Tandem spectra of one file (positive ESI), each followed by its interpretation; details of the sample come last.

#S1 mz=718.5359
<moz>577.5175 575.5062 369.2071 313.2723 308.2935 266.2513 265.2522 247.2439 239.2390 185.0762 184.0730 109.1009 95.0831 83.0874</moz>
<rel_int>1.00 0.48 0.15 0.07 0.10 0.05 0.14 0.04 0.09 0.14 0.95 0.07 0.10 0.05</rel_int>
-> Composition C39H77NO8P+; not identified further. Confidence 0.99. Retention time: 8.4 min.
Fragment ions: 577.5175: C37H69O4+ loss of C2H8NO4P; 313.2723: C19H37O3+; 308.2935: C20H38NO+; 265.2522: C18H33O+; 184.0730: C5H15NO4P+; 109.1009: C8H13+

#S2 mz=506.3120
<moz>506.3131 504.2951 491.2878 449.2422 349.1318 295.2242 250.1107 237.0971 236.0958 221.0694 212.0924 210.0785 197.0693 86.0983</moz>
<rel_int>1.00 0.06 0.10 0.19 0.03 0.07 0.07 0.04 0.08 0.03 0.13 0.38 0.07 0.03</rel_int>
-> No annotation. Retention time: 5.5 min.

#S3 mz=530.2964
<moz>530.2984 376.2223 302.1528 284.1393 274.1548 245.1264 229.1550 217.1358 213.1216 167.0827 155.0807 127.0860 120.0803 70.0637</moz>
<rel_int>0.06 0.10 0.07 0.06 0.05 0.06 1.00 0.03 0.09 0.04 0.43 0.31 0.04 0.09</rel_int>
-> Ion C27H40N5O6+, likely [M+H]+ of C27H39N5O6; structure open. Confidence 0.96. Retention time: 3.3 min.
Candidates for C27H39N5O6 [M+H]+, with the chance of each: CCC(C)C(NC(=O)C1CCCN1C(=O)C(Cc1ccccc1)NC(=O)C1CCCN1C(=O)CN)C(=O)O, p=0.49; CC(C)CC(NC(=O)C1CCCN1C(=O)C(Cc1ccccc1)NC(=O)C1CCCN1C(=O)CN)C(=O)O, p=0.21; not listed, p=0.30
Fragment ions: 530.2984: precursor; 376.2223: C20H30N3O4+ loss of C7H10N2O2; 274.1548: C15H20N3O2+; 245.1264: C14H17N2O2+; 229.1550: C11H21N2O3+; 213.1216: C10H17N2O3+; 155.0807: C7H11N2O2+; 127.0860: C6H11N2O+; 120.0803: C8H10N+

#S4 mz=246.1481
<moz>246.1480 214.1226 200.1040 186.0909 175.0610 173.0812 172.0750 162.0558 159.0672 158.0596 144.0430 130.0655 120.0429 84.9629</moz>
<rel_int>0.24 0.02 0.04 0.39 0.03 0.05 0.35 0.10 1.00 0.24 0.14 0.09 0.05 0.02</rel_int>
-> Ion C15H20NO2+, likely [M+H]+ of C15H19NO2; structure open. Confidence 0.99. Retention time: 4.7 min.
Candidates for C15H19NO2 [M+H]+, with the chance of each: 2-hexyl-1-hydroxyquinolin-4-one, CCCCCCc1cc(=O)c2ccccc2n1O, p=0.47; not listed, p=0.53
Fragment ions: 246.1480: precursor; 186.0909: C12H12NO+ loss of C3H8O; 172.0750: C11H10NO+ loss of C4H10O; 159.0672: C10H9NO+•; 158.0596: C10H8NO+ loss of C5H12O; 144.0430: C9H6NO+ loss of C6H14O; 130.0655: C9H8N+ loss of C6H12O2; 120.0429: C7H6NO+ loss of C8H14O

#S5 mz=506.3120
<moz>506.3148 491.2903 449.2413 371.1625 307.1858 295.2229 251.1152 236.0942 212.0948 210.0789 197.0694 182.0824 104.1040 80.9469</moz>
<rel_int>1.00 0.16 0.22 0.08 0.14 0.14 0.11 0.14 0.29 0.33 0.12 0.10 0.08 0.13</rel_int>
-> No annotation. Retention time: 7.6 min.

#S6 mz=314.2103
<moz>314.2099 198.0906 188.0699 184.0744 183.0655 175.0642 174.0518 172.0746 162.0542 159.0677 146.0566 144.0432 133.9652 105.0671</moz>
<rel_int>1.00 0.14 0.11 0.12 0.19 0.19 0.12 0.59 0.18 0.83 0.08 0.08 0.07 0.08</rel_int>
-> Ion C20H28NO2+, likely [M+H]+ of C20H27NO2; structure open. Confidence 0.86. Retention time: 6.4 min.
Candidates for C20H27NO2 [M+H]+, with the chance of each: 2-((Z)-undec-4'-enyl)-4-hydroxyquinoline N-oxide, CCCCCCC=CCCCc1cc(O)c2ccccc2[n+]1[O-], p=0.30; not listed, p=0.70
Fragment ions: 314.2099: precursor; 198.0906: C13H12NO+ loss of C7H16O; 188.0699: C11H10NO2+ loss of C9H18; 184.0744: C12H10NO+ loss of C8H18O; 172.0746: C11H10NO+ loss of C9H18O; 162.0542: C9H8NO2+ loss of C11H20; 159.0677: C10H9NO+•; 144.0432: C9H6NO+ loss of C11H22O

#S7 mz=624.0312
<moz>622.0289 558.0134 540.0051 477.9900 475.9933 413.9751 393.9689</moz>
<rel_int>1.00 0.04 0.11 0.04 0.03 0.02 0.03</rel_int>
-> Unassigned. Retention time: 5.3 min.

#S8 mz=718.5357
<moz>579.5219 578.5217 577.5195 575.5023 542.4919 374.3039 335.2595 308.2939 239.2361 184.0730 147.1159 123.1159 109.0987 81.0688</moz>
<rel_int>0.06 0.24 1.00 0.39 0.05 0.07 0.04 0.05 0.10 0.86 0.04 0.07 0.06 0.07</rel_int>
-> Composition C39H77NO8P+; not identified further. Confidence 1.00. Retention time: 8.3 min.
Fragment ions: 577.5195: C37H69O4+ loss of C2H8NO4P; 575.5023: C37H67O4+ loss of C2H10NO4P; 542.4919: C36H64NO2+ loss of C3H13O6P; 374.3039: C24H40NO2+; 308.2939: C20H38NO+; 239.2361: C16H31O+; 184.0730: C5H15NO4P+; 147.1159: C11H15+; 123.1159: C9H15+; 81.0688: C6H9+

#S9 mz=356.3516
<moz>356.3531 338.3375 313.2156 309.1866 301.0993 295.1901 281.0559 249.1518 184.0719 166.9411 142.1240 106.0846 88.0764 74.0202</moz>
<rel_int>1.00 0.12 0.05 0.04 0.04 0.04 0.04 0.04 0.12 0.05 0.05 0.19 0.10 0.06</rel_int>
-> No annotation. Retention time: 6.5 min.

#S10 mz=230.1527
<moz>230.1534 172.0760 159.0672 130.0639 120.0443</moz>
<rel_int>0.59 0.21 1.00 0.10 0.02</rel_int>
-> Ion C15H20NO+, likely [M+H]+ of C15H19NO; structure open. Confidence 0.98. Retention time: 4.6 min.
Candidates for C15H19NO [M+H]+, with the chance of each: 2-hexyl-1H-quinolin-4-one, CCCCCCc1cc(=O)c2ccccc2[nH]1 (in silico), p=0.19; 2-(2,3-dimethylbutyl)quinoline-4-one, CC(C)C(C)Cc1cc(=O)c2ccccc2[nH]1, p=0.07; not listed, p=0.74
Fragment ions: 230.1534: precursor; 172.0760: C11H10NO+ loss of C4H10; 159.0672: C10H9NO+•; 130.0639: C9H8N+ loss of C6H12O

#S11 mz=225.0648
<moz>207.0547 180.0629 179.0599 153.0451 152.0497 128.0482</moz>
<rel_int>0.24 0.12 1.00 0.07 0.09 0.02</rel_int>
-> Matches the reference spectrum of phenazine-1-carboxylic acid. Formula C13H8N2O2, ion [M+H]+, structure O=C(O)c1cccc2nc3ccccc3nc12. Stereochemistry is not determined. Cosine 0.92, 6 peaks. Retention time: 4.3 min.
Fragment ions: 207.0547: C13H7N2O+ loss of H2O; 179.0599: C12H7N2+ loss of CH2O2; 152.0497: C11H6N+ loss of C2H3NO2; 128.0482: C9H6N+ loss of C4H3NO2

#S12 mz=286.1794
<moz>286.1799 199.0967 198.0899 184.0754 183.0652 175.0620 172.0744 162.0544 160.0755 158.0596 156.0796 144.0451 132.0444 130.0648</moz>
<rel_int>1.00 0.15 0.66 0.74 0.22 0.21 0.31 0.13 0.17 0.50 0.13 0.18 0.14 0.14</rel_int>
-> Ion C18H24NO2+; neutral C18H23NO2, RDBE 8; structure open. Retention time: 5.8 min.
Fragment ions: 286.1799: precursor; 198.0899: C13H12NO+ loss of C5H12O; 184.0754: C12H10NO+ loss of C6H14O; 175.0620: C10H9NO2+•; 172.0744: C11H10NO+ loss of C7H14O; 162.0544: C9H8NO2+ loss of C9H16; 160.0755: C10H10NO+ loss of C8H14O; 158.0596: C10H8NO+ loss of C8H16O; 156.0796: C11H10N+ loss of C7H14O2; 132.0444: C8H6NO+ loss of C10H18O; 130.0648: C9H8N+ loss of C9H16O2

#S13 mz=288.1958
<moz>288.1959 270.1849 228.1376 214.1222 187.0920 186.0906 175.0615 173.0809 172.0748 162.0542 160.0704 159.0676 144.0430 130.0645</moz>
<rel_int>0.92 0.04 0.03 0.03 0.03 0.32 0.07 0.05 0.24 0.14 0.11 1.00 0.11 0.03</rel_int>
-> Composition C18H26NO2+; not identified further. Class: Quinolines and derivatives. Confidence 1.00. Retention time: 6.1 min.
Fragment ions: 288.1959: precursor; 186.0906: C12H12NO+ loss of C6H14O; 172.0748: C11H10NO+ loss of C7H16O; 162.0542: C9H8NO2+ loss of C9H18; 159.0676: C10H9NO+•; 144.0430: C9H6NO+ loss of C9H20O

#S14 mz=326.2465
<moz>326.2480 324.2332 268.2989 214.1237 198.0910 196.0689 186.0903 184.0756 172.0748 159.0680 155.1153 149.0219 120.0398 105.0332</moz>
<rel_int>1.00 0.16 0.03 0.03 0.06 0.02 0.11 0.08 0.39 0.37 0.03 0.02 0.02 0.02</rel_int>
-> Ion C22H32NO+, likely [M+H]+ of C22H31NO; structure open. Confidence 0.92. Retention time: 7.2 min.
Candidates for C22H31NO [M+H]+, with the chance of each: 2-[(E)-tridec-4-enyl]-1H-quinolin-4-one, CCCCCCCCC=CCCCc1cc(=O)c2ccccc2[nH]1, p=0.30; not listed, p=0.70
Fragment ions: 326.2480: precursor; 198.0910: C13H12NO+ loss of C9H20; 186.0903: C12H12NO+ loss of C10H20; 184.0756: C12H10NO+ loss of C10H22; 172.0748: C11H10NO+ loss of C11H22; 159.0680: C10H9NO+•; 105.0332: C7H5O+

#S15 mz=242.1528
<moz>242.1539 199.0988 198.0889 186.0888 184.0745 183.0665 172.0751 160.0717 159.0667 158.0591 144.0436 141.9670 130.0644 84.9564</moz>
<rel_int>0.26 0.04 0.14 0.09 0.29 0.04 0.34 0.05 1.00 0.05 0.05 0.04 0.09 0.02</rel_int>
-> Composition C16H20NO+; not identified further. Confidence 1.00. Retention time: 4.9 min.
Fragment ions: 242.1539: precursor; 184.0745: C12H10NO+ loss of C4H10; 172.0751: C11H10NO+ loss of C5H10; 159.0667: C10H9NO+•; 158.0591: C10H8NO+ loss of C6H12; 144.0436: C9H6NO+ loss of C7H14; 130.0644: C9H8N+ loss of C7H12O

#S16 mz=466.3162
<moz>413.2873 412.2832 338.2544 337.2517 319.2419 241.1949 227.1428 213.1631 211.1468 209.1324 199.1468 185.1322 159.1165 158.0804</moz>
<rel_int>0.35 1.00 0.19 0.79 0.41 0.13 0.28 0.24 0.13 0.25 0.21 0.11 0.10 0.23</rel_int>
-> [M+H]+ of C26H43NO6. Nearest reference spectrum glycocholic acid, CC(CCC(=O)NCC(=O)O)C1CCC2C3C(O)CC4CC(O)CCC4(C)C3CC(O)C12C; the fit is partial, so an isomer is as likely. Could also be glycohyocholic acid (CC(CCC(=O)NCC(=O)O)C1CCC2C3C(O)C(O)C4CC(O)CCC4(C)C3CCC12C). Retention time: 4.6 min.
Fragment ions: 412.2832: C26H38NO3+ loss of 3 H2O; 337.2517: C24H33O+ loss of C2H11NO5; 319.2419: C24H31+ loss of C2H13NO6; 241.1949: C18H25+; 227.1428: C16H19O+; 213.1631: C16H21+; 211.1468: C16H19+; 209.1324: C16H17+; 199.1468: C15H19+; 185.1322: C14H17+; 159.1165: C12H15+; 158.0804: C7H12NO3+

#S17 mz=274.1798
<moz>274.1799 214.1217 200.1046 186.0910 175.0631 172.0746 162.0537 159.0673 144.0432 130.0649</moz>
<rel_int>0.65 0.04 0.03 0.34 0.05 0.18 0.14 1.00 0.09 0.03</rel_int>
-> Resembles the [M+H]+ spectrum of 2-Nonylquinolin-4(1h)-One (CCCCCCCCCc1cc(=O)c2ccccc2[nH]1, m/z 272.2009); the precursor differs by +O -CH2. (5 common, 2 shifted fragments) Likely C17H23NO2, observed as [M+H]+. The link is tentative. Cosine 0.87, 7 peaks. Retention time: 5.6 min.
Fragment ions: 274.1799: precursor; 214.1217: C14H16NO+ loss of C3H8O; 186.0910: C12H12NO+ loss of C5H12O; 172.0746: C11H10NO+ loss of C6H14O; 162.0537: C9H8NO2+ loss of C8H16; 159.0673: C10H9NO+•; 130.0649: C9H8N+ loss of C8H16O2

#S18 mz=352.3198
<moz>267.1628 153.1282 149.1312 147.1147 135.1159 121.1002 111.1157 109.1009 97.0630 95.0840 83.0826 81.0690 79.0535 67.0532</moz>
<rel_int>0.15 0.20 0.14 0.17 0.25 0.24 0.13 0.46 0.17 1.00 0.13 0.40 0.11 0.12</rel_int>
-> Composition C22H42NO2+; not identified further. Confidence 0.93. Retention time: 8.3 min.
Fragment ions: 149.1312: C11H17+; 135.1159: C10H15+; 121.1002: C9H13+; 111.1157: C8H15+; 109.1009: C8H13+; 95.0840: C7H11+; 81.0690: C6H9+; 79.0535: C6H7+; 67.0532: C5H7+

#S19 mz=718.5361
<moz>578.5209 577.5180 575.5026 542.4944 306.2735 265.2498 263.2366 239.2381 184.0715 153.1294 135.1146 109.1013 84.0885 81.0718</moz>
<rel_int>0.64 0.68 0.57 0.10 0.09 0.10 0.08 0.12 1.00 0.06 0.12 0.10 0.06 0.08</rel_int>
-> Composition C39H77NO8P+; not identified further. Confidence 0.99. Retention time: 7.6 min.
Fragment ions: 578.5209: C33H73NO4P+ loss of C6H4O4; 577.5180: C37H69O4+ loss of C2H8NO4P; 575.5026: C37H67O4+ loss of C2H10NO4P; 265.2498: C18H33O+; 263.2366: C18H31O+; 184.0715: C5H15NO4P+; 109.1013: C8H13+

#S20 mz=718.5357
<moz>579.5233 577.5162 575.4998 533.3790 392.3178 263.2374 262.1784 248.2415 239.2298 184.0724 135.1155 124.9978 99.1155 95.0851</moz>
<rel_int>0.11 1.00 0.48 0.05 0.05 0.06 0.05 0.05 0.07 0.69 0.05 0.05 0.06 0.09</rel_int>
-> Composition C39H77NO8P+; not identified further. Confidence 0.99. Retention time: 8.1 min.
Fragment ions: 577.5162: C37H69O4+ loss of C2H8NO4P; 575.4998: C37H67O4+ loss of C2H10NO4P; 263.2374: C18H31O+; 262.1784: C16H24NO2+; 184.0724: C5H15NO4P+; 135.1155: C10H15+; 99.1155: C7H15+; 95.0851: C7H11+

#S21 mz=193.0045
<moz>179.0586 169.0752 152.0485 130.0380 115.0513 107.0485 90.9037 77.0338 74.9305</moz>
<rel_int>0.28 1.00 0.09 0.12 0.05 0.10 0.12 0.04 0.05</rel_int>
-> Unknown. Retention time: 4.2 min.

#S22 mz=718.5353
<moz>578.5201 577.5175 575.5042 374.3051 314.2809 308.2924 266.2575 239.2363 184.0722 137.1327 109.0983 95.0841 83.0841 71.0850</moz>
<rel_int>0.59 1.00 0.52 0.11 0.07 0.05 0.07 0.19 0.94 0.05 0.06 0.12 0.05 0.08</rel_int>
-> Composition C39H77NO8P+; not identified further. Confidence 0.99. Retention time: 8.3 min.
Fragment ions: 577.5175: C37H69O4+ loss of C2H8NO4P; 575.5042: C37H67O4+ loss of C2H10NO4P; 374.3051: C24H40NO2+; 308.2924: C20H38NO+; 239.2363: C16H31O+; 184.0722: C5H15NO4P+; 137.1327: C10H17+; 95.0841: C7H11+; 71.0850: C5H11+

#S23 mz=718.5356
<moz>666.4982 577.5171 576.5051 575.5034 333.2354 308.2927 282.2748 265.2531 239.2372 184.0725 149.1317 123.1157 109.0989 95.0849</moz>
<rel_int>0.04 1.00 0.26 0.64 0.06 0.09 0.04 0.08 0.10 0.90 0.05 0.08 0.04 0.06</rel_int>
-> Composition C39H77NO8P+; not identified further. Class: Glycerophospholipids. Confidence 0.99. Retention time: 8.5 min.
Fragment ions: 577.5171: C37H69O4+ loss of C2H8NO4P; 575.5034: C37H67O4+ loss of C2H10NO4P; 308.2927: C20H38NO+; 265.2531: C18H33O+; 239.2372: C16H31O+; 184.0725: C5H15NO4P+; 149.1317: C11H17+; 123.1157: C9H15+; 95.0849: C7H11+

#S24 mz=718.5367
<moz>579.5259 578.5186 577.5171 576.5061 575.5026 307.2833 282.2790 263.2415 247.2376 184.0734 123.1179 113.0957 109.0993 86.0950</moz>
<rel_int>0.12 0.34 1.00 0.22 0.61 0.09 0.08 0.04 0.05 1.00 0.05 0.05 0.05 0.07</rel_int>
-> Composition C39H77NO8P+; not identified further. Class: Glycerophospholipids. Confidence 0.99. Retention time: 8.1 min.
Fragment ions: 577.5171: C37H69O4+ loss of C2H8NO4P; 575.5026: C37H67O4+ loss of C2H10NO4P; 282.2790: C18H36NO+; 184.0734: C5H15NO4P+; 113.0957: C7H13O+; 86.0950: C5H12N+

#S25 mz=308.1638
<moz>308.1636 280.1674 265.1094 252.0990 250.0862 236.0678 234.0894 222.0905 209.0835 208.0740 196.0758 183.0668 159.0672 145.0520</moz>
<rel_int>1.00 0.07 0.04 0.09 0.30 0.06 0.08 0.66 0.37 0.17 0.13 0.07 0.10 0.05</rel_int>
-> Ion C20H22NO2+, likely [M+H]+ of C20H21NO2; structure open. Confidence 0.93. Retention time: 5.6 min.
Fragment ions: 308.1636: precursor; 280.1674: C19H22NO+ loss of CO; 250.0862: C16H12NO2+ loss of C4H10; 234.0894: C16H12NO+ loss of C4H10O; 222.0905: C15H12NO+ loss of C5H10O; 209.0835: C14H11NO+•; 208.0740: C14H10NO+ loss of C6H12O; 196.0758: C13H10NO+ loss of C7H12O; 183.0668: C12H9NO+•; 159.0672: C10H9NO+•

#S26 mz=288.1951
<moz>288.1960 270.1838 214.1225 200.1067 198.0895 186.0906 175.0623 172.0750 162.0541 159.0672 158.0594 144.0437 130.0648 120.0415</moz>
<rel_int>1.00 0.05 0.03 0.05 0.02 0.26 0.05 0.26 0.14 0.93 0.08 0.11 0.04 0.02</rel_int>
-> Composition C18H26NO2+; not identified further. Confidence 1.00. Retention time: 6.0 min.
Fragment ions: 288.1960: precursor; 270.1838: C18H24NO+ loss of H2O; 200.1067: C13H14NO+ loss of C5H12O; 186.0906: C12H12NO+ loss of C6H14O; 172.0750: C11H10NO+ loss of C7H16O; 162.0541: C9H8NO2+ loss of C9H18; 159.0672: C10H9NO+•; 158.0594: C10H8NO+ loss of C8H18O; 144.0437: C9H6NO+ loss of C9H20O

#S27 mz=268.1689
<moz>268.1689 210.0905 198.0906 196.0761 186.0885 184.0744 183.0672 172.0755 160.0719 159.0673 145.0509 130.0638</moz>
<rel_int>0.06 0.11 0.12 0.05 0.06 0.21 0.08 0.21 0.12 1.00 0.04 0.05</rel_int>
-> Ion C18H22NO+, likely [M+H]+ of C18H21NO; structure open. Confidence 0.91. Retention time: 5.8 min.
Candidates for C18H21NO [M+H]+, with the chance of each: 2-nona-3,6-dienyl-1H-quinolin-4-one, CCC=CCC=CCCc1cc(=O)c2ccccc2[nH]1, p=0.30; not listed, p=0.70
Fragment ions: 268.1689: precursor; 210.0905: C14H12NO+ loss of C4H10; 198.0906: C13H12NO+ loss of C5H10; 196.0761: C13H10NO+ loss of C5H12; 184.0744: C12H10NO+ loss of C6H12; 172.0755: C11H10NO+ loss of C7H12; 159.0673: C10H9NO+•; 130.0638: C9H8N+ loss of C9H14O

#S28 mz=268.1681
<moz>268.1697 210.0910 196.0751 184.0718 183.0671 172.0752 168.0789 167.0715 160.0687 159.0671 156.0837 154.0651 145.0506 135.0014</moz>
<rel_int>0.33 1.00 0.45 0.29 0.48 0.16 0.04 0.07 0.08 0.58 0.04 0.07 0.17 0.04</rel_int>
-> Ion C18H22NO+, likely [M+H]+ of C18H21NO; structure open. Confidence 0.83. Retention time: 5.6 min.
Candidates for C18H21NO [M+H]+, with the chance of each: CCCCCC=CC=Cc1cc(=O)c2ccccc2[nH]1 (in silico), p=0.11; CCCCC=C1CC1c1[nH]c2ccccc2c(=O)c1C, p=0.05; not listed, p=0.84
Fragment ions: 268.1697: precursor; 210.0910: C14H12NO+ loss of C4H10; 196.0751: C13H10NO+ loss of C5H12; 183.0671: C12H9NO+•; 172.0752: C11H10NO+ loss of C7H12; 159.0671: C10H9NO+•; 154.0651: C11H8N+ loss of C7H14O; 145.0506: C9H7NO+•

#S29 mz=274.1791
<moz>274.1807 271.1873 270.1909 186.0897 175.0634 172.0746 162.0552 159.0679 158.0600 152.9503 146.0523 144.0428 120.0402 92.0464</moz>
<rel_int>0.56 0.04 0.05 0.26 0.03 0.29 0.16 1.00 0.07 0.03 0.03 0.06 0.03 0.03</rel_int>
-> Ion C17H24NO2+, likely [M+H]+ of C17H23NO2; structure open. Class: Quinolines and derivatives. Confidence 0.95. Retention time: 5.6 min.
Candidates for C17H23NO2 [M+H]+, with the chance of each: 2-n-octyl-4-hydroxyquinoline N-oxide, CCCCCCCCc1cc(O)c2ccccc2[n+]1[O-], p=0.48; 2-heptyl-1-methoxy-4(1H)-quinolinone, CCCCCCCc1cc(=O)c2ccccc2n1OC, p=0.05; not listed, p=0.47
Fragment ions: 274.1807: precursor; 186.0897: C12H12NO+ loss of C5H12O; 172.0746: C11H10NO+ loss of C6H14O; 162.0552: C9H8NO2+ loss of C8H16; 159.0679: C10H9NO+•; 158.0600: C10H8NO+ loss of C7H16O; 144.0428: C9H6NO+ loss of C8H18O

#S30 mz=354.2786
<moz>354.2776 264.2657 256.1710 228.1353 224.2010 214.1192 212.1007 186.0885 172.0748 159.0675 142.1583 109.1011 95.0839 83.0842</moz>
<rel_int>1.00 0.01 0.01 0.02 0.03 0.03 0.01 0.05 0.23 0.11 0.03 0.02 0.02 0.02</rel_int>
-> Ion C24H36NO+, likely [M+H]+ of C24H35NO; structure open. Confidence 0.90. Retention time: 8.1 min.
Candidates for C24H35NO [M+H]+, with the chance of each: CCCCCCCCC=CCCCCCc1cc(=O)c2ccccc2[nH]1 (in silico), p=0.12; not listed, p=0.88
Fragment ions: 354.2776: precursor; 224.2010: C14H26NO+ loss of C10H10; 172.0748: C11H10NO+ loss of C13H26; 159.0675: C10H9NO+•; 142.1583: C9H20N+; 109.1011: C8H13+; 83.0842: C6H11+

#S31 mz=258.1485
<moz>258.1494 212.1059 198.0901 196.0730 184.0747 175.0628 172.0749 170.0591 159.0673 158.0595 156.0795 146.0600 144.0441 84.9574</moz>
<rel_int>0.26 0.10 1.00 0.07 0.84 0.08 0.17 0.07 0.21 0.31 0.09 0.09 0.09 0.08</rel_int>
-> Best formula C16H19NO2 as [M+H]+; not identified further. Retention time: 4.9 min.
Fragment ions: 258.1494: precursor; 212.1059: C14H14NO+ loss of C2H6O; 198.0901: C13H12NO+ loss of C3H8O; 184.0747: C12H10NO+ loss of C4H10O; 172.0749: C11H10NO+ loss of C5H10O; 170.0591: C11H8NO+ loss of C5H12O; 159.0673: C10H9NO+•; 158.0595: C10H8NO+ loss of C6H12O; 156.0795: C11H10N+ loss of C5H10O2; 146.0600: C9H8NO+ loss of C7H12O; 144.0441: C9H6NO+ loss of C7H14O

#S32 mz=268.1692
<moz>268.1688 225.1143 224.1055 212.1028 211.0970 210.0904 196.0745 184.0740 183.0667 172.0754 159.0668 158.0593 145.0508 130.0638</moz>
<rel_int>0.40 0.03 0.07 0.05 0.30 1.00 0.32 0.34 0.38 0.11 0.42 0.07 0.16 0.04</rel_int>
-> Ion C18H22NO+; neutral C18H21NO, RDBE 9; structure open. Retention time: 5.8 min.
Fragment ions: 268.1688: precursor; 224.1055: C15H14NO+ loss of C3H8; 211.0970: C14H13NO+•; 210.0904: C14H12NO+ loss of C4H10; 196.0745: C13H10NO+ loss of C5H12; 184.0740: C12H10NO+ loss of C6H12; 183.0667: C12H9NO+•; 172.0754: C11H10NO+ loss of C7H12; 159.0668: C10H9NO+•; 158.0593: C10H8NO+ loss of C8H14; 145.0508: C9H7NO+•

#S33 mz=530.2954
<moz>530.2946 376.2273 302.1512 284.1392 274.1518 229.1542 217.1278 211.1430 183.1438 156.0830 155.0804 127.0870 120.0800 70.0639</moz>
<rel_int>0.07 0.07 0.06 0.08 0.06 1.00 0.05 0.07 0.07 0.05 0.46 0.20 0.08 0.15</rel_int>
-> Ion C27H40N5O6+, likely [M+H]+ of C27H39N5O6; structure open. Class: Polypeptides. Confidence 0.97. Retention time: 3.4 min.
Candidates for C27H39N5O6 [M+H]+, with the chance of each: CCC(C)C(NC(=O)C1CCCN1C(=O)C(Cc1ccccc1)NC(=O)C1CCCN1C(=O)CN)C(=O)O, p=0.49; CC(C)CC(NC(=O)C1CCCN1C(=O)C(Cc1ccccc1)NC(=O)C1CCCN1C(=O)CN)C(=O)O, p=0.21; not listed, p=0.30
Fragment ions: 530.2946: precursor; 376.2273: C25H30NO2+ loss of C2H10N4O4; 284.1392: C16H18N3O2+; 229.1542: C11H21N2O3+; 217.1278: C8H17N4O3+; 211.1430: C11H19N2O2+; 155.0804: C7H11N2O2+; 127.0870: C6H11N2O+; 120.0800: C8H10N+; 70.0639: C4H8N+

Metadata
Species: Pseudomonas aeruginosa
MS platform: impact
Time: 72 h
Strain: PAO1
Medium: SCFM1 with 0.5% porcine gastric mucin
Dataset: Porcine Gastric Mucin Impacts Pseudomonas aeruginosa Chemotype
